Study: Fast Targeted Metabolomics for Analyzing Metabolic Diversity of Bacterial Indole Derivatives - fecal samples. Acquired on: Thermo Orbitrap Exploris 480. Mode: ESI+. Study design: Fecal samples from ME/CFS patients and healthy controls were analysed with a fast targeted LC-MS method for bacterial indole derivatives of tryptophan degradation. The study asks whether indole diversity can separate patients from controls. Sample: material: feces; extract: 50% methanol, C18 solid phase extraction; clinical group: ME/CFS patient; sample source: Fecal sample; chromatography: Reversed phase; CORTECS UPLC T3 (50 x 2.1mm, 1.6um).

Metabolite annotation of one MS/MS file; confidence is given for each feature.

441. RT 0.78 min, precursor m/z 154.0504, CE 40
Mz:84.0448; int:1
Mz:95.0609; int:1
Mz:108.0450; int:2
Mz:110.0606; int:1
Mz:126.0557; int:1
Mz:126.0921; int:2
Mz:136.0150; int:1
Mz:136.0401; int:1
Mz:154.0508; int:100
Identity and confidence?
Ion C7H8NO3+, likely [M+H]+ of C7H7NO3; structure open. (p = 0.96).
Fragment ions: 84.0448 C4H6NO+ loss of C3H2O2; 108.0450 C6H6NO+ loss of CH2O2; 110.0606 C6H8NO+ loss of CO2; 126.0557 C6H8NO2+ loss of CO; 136.0401 C7H6NO2+ loss of H2O; 154.0508 C7H8NO3+ precursor
Structure candidates for C7H7NO3 [M+H]+, most likely first: 5-Aminosalicylic acid, Nc1ccc(O)c(C(=O)O)c1, p=26%; 1-Methyl-6-oxo-1,6-dihydropyridine-3-carboxylic acid, Cn1cc(C(=O)O)ccc1=O, p=4%; none of these, p=70%

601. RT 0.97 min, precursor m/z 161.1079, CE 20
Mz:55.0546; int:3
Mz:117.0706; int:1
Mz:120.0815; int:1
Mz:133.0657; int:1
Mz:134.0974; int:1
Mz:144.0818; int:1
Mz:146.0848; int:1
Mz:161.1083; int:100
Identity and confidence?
Ion C10H13N2+, likely [M+H]+ of C10H12N2; structure open. (p = 0.87).
Fragment ions: 55.0546 C4H7+; 117.0706 C9H9+ loss of CH4N2; 120.0815 C8H10N+ loss of C2H3N; 134.0974 C9H12N+ loss of HCN; 144.0818 C10H10N+ loss of NH3; 146.0848 C9H10N2+•; 161.1083 C10H13N2+ precursor

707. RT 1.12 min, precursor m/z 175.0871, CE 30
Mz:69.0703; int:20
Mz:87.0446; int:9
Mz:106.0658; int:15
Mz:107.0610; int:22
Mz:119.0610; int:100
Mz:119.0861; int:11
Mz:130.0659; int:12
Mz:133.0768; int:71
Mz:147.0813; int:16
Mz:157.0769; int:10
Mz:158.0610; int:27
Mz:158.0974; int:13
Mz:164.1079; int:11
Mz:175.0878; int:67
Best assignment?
Ion C10H11N2O+, likely [M+H]+ of C10H10N2O; structure open. (p = 0.79).
Fragment ions: 106.0658 C7H8N+ loss of C3H3NO; 107.0610 C6H7N2+ loss of C4H4O; 119.0610 C7H7N2+ loss of C3H4O; 119.0861 C9H11+ loss of CN2O; 130.0659 C9H8N+ loss of CH3NO; 133.0768 C8H9N2+ loss of C2H2O; 157.0769 C10H9N2+ loss of H2O; 158.0610 C10H8NO+ loss of NH3; 175.0878 C10H11N2O+ precursor

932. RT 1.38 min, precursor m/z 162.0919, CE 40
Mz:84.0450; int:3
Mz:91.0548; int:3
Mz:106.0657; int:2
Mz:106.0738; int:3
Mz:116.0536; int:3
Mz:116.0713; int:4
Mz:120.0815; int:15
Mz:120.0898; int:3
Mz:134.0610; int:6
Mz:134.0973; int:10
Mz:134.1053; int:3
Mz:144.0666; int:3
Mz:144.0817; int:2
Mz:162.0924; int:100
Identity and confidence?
Ion formula C10H12NO+; adduct and structure open. (p = 1.00).
Fragment ions: 84.0450 C4H6NO+ loss of C6H6; 91.0548 C7H7+ loss of C3H5NO; 106.0657 C7H8N+ loss of C3H4O; 120.0815 C8H10N+ loss of C2H2O; 134.0610 C8H8NO+ loss of C2H4; 134.0973 C9H12N+ loss of CO; 144.0817 C10H10N+ loss of H2O; 162.0924 C10H12NO+ precursor
